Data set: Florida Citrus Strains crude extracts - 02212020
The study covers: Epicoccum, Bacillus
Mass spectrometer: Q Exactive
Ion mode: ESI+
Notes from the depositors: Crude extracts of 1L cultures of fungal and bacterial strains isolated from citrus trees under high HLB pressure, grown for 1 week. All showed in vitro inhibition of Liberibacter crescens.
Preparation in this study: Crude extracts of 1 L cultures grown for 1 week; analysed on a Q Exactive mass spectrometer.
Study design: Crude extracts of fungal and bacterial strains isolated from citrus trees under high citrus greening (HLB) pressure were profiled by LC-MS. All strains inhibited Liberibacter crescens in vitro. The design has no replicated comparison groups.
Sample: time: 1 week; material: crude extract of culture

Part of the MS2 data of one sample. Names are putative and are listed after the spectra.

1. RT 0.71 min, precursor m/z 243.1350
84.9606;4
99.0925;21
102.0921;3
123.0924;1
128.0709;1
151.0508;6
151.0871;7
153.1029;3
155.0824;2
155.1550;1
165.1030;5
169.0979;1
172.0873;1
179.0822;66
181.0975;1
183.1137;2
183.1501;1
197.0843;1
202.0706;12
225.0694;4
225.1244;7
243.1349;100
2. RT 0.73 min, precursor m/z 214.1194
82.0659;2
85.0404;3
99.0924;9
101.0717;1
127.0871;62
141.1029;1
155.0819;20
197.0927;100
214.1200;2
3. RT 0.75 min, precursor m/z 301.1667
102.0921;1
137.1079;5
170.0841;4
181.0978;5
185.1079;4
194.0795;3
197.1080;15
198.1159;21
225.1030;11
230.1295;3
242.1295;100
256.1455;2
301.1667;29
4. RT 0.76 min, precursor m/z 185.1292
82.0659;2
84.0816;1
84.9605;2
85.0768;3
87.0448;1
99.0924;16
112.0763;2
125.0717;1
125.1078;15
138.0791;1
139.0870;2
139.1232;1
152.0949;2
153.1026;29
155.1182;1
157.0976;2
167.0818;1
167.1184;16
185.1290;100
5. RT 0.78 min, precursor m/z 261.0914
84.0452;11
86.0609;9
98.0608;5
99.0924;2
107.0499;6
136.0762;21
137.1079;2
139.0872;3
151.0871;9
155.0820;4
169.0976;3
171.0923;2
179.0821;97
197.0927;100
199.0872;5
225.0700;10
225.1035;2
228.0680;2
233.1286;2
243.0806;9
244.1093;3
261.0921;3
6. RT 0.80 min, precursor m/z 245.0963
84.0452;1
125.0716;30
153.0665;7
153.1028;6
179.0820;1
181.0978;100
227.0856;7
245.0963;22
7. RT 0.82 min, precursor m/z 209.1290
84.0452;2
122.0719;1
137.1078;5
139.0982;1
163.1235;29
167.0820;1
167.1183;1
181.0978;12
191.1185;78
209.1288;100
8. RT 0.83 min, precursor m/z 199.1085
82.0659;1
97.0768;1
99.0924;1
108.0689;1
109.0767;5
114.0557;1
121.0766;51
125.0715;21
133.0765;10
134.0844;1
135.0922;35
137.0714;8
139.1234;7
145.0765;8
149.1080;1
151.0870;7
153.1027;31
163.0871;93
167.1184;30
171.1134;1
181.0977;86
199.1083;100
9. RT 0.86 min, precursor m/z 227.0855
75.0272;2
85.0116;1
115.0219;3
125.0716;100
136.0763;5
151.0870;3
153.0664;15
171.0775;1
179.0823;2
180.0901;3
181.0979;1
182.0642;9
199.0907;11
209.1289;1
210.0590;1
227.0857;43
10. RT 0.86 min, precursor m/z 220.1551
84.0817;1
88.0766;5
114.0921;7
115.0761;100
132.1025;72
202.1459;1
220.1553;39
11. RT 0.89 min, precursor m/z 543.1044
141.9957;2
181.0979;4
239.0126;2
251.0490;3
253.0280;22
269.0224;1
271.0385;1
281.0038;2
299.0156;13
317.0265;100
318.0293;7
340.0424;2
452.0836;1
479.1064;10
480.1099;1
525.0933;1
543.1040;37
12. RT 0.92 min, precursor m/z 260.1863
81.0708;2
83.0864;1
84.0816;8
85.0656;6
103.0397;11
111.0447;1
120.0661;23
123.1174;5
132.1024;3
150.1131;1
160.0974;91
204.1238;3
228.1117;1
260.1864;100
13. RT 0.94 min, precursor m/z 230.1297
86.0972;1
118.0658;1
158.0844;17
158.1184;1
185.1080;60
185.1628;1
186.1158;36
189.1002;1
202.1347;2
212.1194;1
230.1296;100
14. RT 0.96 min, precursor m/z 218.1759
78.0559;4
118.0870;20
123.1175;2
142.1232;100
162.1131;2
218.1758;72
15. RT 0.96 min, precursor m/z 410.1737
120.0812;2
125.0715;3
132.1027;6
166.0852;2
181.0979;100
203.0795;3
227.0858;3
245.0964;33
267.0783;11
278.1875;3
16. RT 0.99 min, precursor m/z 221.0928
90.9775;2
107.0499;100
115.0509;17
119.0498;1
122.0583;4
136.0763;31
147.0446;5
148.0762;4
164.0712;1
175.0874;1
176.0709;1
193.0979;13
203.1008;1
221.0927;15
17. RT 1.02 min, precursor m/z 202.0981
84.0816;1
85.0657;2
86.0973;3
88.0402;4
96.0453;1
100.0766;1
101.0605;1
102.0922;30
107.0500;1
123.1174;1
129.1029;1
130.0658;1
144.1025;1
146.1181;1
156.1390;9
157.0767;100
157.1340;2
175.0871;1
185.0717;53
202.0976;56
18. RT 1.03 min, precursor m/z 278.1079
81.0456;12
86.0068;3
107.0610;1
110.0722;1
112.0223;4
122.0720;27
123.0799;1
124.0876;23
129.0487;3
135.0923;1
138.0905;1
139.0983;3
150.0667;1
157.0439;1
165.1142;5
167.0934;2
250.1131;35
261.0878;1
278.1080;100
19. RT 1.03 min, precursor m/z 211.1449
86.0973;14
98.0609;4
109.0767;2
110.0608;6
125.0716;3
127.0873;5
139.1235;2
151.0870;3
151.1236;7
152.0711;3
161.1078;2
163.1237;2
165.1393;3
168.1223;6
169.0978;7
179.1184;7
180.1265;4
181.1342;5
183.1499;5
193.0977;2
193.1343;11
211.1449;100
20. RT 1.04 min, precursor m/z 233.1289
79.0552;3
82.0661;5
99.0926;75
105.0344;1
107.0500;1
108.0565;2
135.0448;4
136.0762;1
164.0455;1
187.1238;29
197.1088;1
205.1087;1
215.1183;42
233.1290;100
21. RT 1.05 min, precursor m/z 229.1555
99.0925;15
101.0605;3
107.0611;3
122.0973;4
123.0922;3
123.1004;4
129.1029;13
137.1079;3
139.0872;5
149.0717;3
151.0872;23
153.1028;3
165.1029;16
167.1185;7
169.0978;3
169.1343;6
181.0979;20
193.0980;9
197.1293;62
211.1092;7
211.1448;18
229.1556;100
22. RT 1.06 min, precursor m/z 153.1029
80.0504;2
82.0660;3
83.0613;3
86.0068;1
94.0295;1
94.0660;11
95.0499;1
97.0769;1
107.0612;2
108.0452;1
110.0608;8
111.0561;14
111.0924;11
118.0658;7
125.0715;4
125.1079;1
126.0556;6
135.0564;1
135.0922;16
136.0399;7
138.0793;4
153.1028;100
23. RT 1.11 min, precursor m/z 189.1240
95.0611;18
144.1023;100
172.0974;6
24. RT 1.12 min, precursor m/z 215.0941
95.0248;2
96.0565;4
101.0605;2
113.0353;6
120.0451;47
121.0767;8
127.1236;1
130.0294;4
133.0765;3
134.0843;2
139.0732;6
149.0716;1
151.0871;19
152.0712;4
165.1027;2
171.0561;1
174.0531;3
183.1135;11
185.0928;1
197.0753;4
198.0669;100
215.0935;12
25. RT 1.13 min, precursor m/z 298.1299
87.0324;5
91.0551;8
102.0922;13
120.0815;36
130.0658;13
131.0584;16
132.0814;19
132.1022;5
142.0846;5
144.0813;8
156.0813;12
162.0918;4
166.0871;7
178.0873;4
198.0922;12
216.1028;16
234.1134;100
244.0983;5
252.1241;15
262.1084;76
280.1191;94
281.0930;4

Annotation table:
1 (243.1350): C11H19N2O4+; most likely C11H18N2O4 as [M+H]+. No structure assigned.
Peak formulas, by exact mass: 243.1349 C11H19N2O4+ precursor; 225.1244 C11H17N2O3+; 179.0822 C9H11N2O2+; 165.1030 C9H13N2O+; 153.1029 C8H13N2O+; 151.0871 C8H11N2O+; 102.0921 C5H12NO+; 99.0925 C5H11N2+
2 (214.1194): C9H16N3O3+; most likely C9H15N3O3 as [M+H]+. No structure assigned. Likely class: Carboxylic acids and derivatives.
Possible structures for C9H15N3O3 [M+H]+ (probability): 2-[(2S,5S)-3,6-dioxo-5-propan-2-ylpiperazin-2-yl]acetamide, CC(C)C1NC(=O)C(CC(N)=O)NC1=O (in silico) (0.21); other (0.79)
Peak formulas, by exact mass: 214.1200 C9H16N3O3+ precursor; 197.0927 C9H13N2O3+; 155.0819 C7H11N2O2+; 127.0871 C6H11N2O+; 99.0924 C5H11N2+
3 (301.1667): Level 4: C16H20N4O2 | [M+H]+.
Peak formulas, by exact mass: 301.1667 C16H21N4O2+ precursor; 242.1295 C14H16N3O+; 225.1030 C14H13N2O+; 198.1159 C13H14N2+•; 197.1080 C13H13N2+; 185.1079 C12H13N2+; 181.0978 C9H13N2O2+; 137.1079 C8H13N2+
4 (185.1292): Composition C9H17N2O2+; not identified further.
Peak formulas, by exact mass: 185.1290 C9H17N2O2+ precursor; 167.1184 C9H15N2O+; 157.0976 C7H13N2O2+; 153.1026 C8H13N2O+; 139.0870 C7H11N2O+; 125.1078 C7H13N2+; 112.0763 C6H10NO+; 99.0924 C5H11N2+; 85.0768 C4H9N2+; 82.0659 C5H8N+
5 (261.0914): C10H17N2O4S+; most likely C10H16N2O4S as [M+H]+. No structure assigned.
Possible structures for C10H16N2O4S [M+H]+ (probability): C[S+]([O-])CCC1NC(=O)C2(O)CCCN2C1=O (in silico) (0.12); Biotin sulfoxide, O=C(O)CCCCC1C2NC(=O)NC2C[S+]1[O-] (0.03); other (0.85)
Peak formulas, by exact mass: 261.0921 C10H17N2O4S+ precursor; 243.0806 C10H15N2O3S+; 225.0700 C10H13N2O2S+; 197.0927 C9H13N2O3+; 179.0821 C9H11N2O2+; 155.0820 C7H11N2O2+; 151.0871 C8H11N2O+; 136.0762 C8H10NO+; 107.0499 C7H7O+; 98.0608 C5H8NO+; 86.0609 C4H8NO+; 84.0452 C4H6NO+
6 (245.0963): Composition C10H17N2O3S+; not identified further.
Peak formulas, by exact mass: 245.0963 C10H17N2O3S+ precursor; 227.0856 C10H15N2O2S+; 181.0978 C9H13N2O2+; 153.1028 C8H13N2O+; 153.0665 C7H9N2O2+; 125.0716 C6H9N2O+
7 (209.1290): Composition C11H17N2O2+; not identified further.
Peak formulas, by exact mass: 209.1288 C11H17N2O2+ precursor; 191.1185 C11H15N2O+; 181.0978 C9H13N2O2+; 163.1235 C10H15N2+; 137.1078 C8H13N2+
8 (199.1085): C9H15N2O3+; most likely C9H14N2O3 as [M+H]+. No structure assigned.
Possible structures for C9H14N2O3 [M+H]+ (probability): 2-Methyl-3-(2',3',4'-trihydroxybutyl)pyrazine, Cc1nccnc1CC(O)C(O)CO (0.26); 4-(6-methylpyrazin-2-yl)butane-1,2,3-triol, Cc1cncc(CC(O)C(O)CO)n1 (0.22); other (0.52)
Peak formulas, by exact mass: 199.1083 C9H15N2O3+ precursor; 181.0977 C9H13N2O2+; 163.0871 C9H11N2O+; 153.1027 C8H13N2O+; 151.0870 C8H11N2O+; 145.0765 C9H9N2+; 137.0714 C7H9N2O+; 135.0922 C8H11N2+; 133.0765 C8H9N2+; 125.0715 C6H9N2O+; 121.0766 C7H9N2+; 109.0767 C6H9N2+
9 (227.0855): Tentative composition C10H15N2O2S+.
Peak formulas, by exact mass: 227.0857 C10H15N2O2S+ precursor; 199.0907 C9H15N2OS+; 182.0642 C9H12NOS+; 153.0664 C7H9N2O2+; 136.0763 C8H10NO+; 125.0716 C6H9N2O+
10 (220.1551): Composition C10H22NO4+; not identified further.
Peak formulas, by exact mass: 220.1553 C10H22NO4+ precursor; 132.1025 C6H14NO2+; 115.0761 C6H11O2+; 114.0921 C6H12NO+; 88.0766 C4H10NO+
11 (543.1044): Level 4: C18H16F2N8O10 | [M+H]+.
Peak formulas, by exact mass: 543.1040 C18H17F2N8O10+ precursor; 479.1064 C17H17N7O10+•; 181.0979 C9H13N2O2+
12 (260.1863): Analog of 4-Hydroxy-1-(2-hydroxyethyl)-2,2,6,6-tetramethylpiperidine (CC1(C)CC(O)CC(C)(C)N1CCO); mass difference +58.0055, +C2H2O2. (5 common, 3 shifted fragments) So [M+H]+ of C13H25NO4. The link is tentative.
Peak formulas, by exact mass: 260.1864 C13H26NO4+ precursor; 160.0974 C7H14NO3+; 123.1174 C9H15+; 120.0661 C4H10NO3+; 103.0397 C4H7O3+; 85.0656 C5H9O+; 84.0816 C5H10N+; 83.0864 C6H11+; 81.0708 C6H9+
13 (230.1297): C13H16N3O+; most likely C13H15N3O as [M+H]+. No structure assigned.
Peak formulas, by exact mass: 230.1296 C13H16N3O+ precursor; 186.1158 C12H14N2+•; 185.1080 C12H13N2+; 158.0844 C10H10N2+•
14 (218.1759): Composition C11H24NO3+; not identified further.
Peak formulas, by exact mass: 218.1758 C11H24NO3+ precursor; 142.1232 C8H16NO+; 118.0870 C5H12NO2+
15 (410.1737): C19H28N3O5S+; most likely C19H27N3O5S as [M+H]+. No structure assigned. Likely class: Polypeptides.
Possible structures for C19H27N3O5S [M+H]+ (probability): CS(=O)CCC(NC(=O)C1CCCN1)C(=O)NC(Cc1ccccc1)C(=O)O (in silico) (0.15); CS(=O)CCC(N)C(=O)N1CCCC1C(=O)NC(Cc1ccccc1)C(=O)O (in silico) (0.05); other (0.80)
Peak formulas, by exact mass: 181.0979 C9H13N2O2+; 132.1027 C6H14NO2+
16 (221.0928): Composition C11H13N2O3+; not identified further. Likely class: Carboxylic acids and derivatives.
Peak formulas, by exact mass: 221.0927 C11H13N2O3+ precursor; 193.0979 C10H13N2O2+; 147.0446 C9H7O2+; 136.0763 C8H10NO+; 115.0509 C4H7N2O2+; 107.0499 C7H7O+
17 (202.0981): Composition C11H12N3O+; not identified further.
Peak formulas, by exact mass: 202.0976 C11H12N3O+ precursor; 185.0717 C11H9N2O+; 157.0767 C10H9N2+
18 (278.1079): Best formula C12H15N5OS as [M+H]+; not identified further.
Peak formulas, by exact mass: 278.1080 C12H16N5OS+ precursor; 250.1131 C11H16N5S+; 167.0934 C7H11N4O+; 165.1142 C8H13N4+; 139.0983 C6H11N4+; 129.0487 C5H9N2S+; 124.0876 C6H10N3+; 122.0720 C6H8N3+; 112.0223 C5H6NS+; 86.0068 C3H4NS+; 81.0456 C4H5N2+
19 (211.1449): Composition C11H19N2O2+; not identified further.
Peak formulas, by exact mass: 211.1449 C11H19N2O2+ precursor; 193.1343 C11H17N2O+; 183.1499 C10H19N2O+; 181.1342 C10H17N2O+; 180.1265 C10H16N2O+•; 179.1184 C10H15N2O+; 169.0978 C8H13N2O2+; 165.1393 C10H17N2+; 163.1237 C10H15N2+; 161.1078 C10H13N2+; 152.0711 C8H10NO2+; 151.1236 C9H15N2+; 151.0870 C8H11N2O+; 139.1235 C8H15N2+; 127.0873 C6H11N2O+; 125.0716 C6H9N2O+; 110.0608 C6H8NO+; 109.0767 C6H9N2+; 98.0609 C5H8NO+; 86.0973 C5H12N+
20 (233.1289): C13H17N2O2+; most likely C13H16N2O2 as [M+H]+. No structure assigned.
Peak formulas, by exact mass: 233.1290 C13H17N2O2+ precursor; 215.1183 C13H15N2O+; 187.1238 C12H15N2+; 135.0448 C8H7O2+; 99.0926 C5H11N2+; 82.0661 C5H8N+
21 (229.1555): C11H21N2O3+; most likely C11H20N2O3 as [M+H]+. No structure assigned.
Peak formulas, by exact mass: 229.1556 C11H21N2O3+ precursor; 211.1448 C11H19N2O2+; 197.1293 C10H17N2O2+; 181.0979 C9H13N2O2+; 169.1343 C9H17N2O+; 169.0978 C8H13N2O2+; 167.1185 C9H15N2O+; 165.1029 C9H13N2O+; 153.1028 C8H13N2O+; 151.0872 C8H11N2O+; 149.0717 C8H9N2O+; 139.0872 C7H11N2O+; 137.1079 C8H13N2+; 129.1029 C6H13N2O+; 123.0922 C7H11N2+; 122.0973 C8H12N+; 107.0611 C6H7N2+; 101.0605 C5H9O2+; 99.0925 C5H11N2+
22 (153.1029): Composition C8H13N2O+; not identified further.
Peak formulas, by exact mass: 153.1028 C8H13N2O+ precursor; 138.0793 C7H10N2O+•; 135.0922 C8H11N2+; 125.1079 C7H13N2+; 125.0715 C6H9N2O+; 118.0658 C8H8N+; 111.0924 C6H11N2+; 111.0561 C5H7N2O+; 110.0608 C6H8NO+; 108.0452 C6H6NO+; 107.0612 C6H7N2+; 97.0769 C5H9N2+; 95.0499 C6H7O+; 94.0660 C6H8N+; 94.0295 C5H4NO+; 83.0613 C4H7N2+; 82.0660 C5H8N+; 80.0504 C5H6N+
23 (189.1240): C8H17N2O3+; most likely C8H16N2O3 as [M+H]+. No structure assigned.
Peak formulas, by exact mass: 172.0974 C8H14NO3+; 144.1023 C7H14NO2+; 95.0611 C5H7N2+
24 (215.0941): C11H11N4O+ fits the precursor and fragments; [M+H]+ of C11H10N4O. Structure not assigned.
Peak formulas, by exact mass: 215.0935 C11H11N4O+ precursor; 198.0669 C11H8N3O+; 121.0767 C7H9N2+; 120.0451 C7H6NO+; 96.0565 C4H6N3+
25 (298.1299): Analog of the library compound (O=CC(NC(Cc1ccccc1)C(=O)O)C(O)C(O)C(O)CO); mass difference -30.0106, -CH2O. (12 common, 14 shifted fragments) So [M+H]+ of C14H19NO6. The link is tentative.
Peak formulas, by exact mass: 280.1191 C14H18NO5+; 262.1084 C14H16NO4+; 252.1241 C13H18NO4+; 244.0983 C14H14NO3+; 234.1134 C13H16NO3+; 216.1028 C13H14NO2+; 198.0922 C13H12NO+; 178.0873 C10H12NO2+; 166.0871 C9H12NO2+; 162.0918 C10H12NO+; 156.0813 C11H10N+; 144.0813 C10H10N+; 132.0814 C9H10N+; 130.0658 C9H8N+; 120.0815 C8H10N+; 91.0551 C7H7+
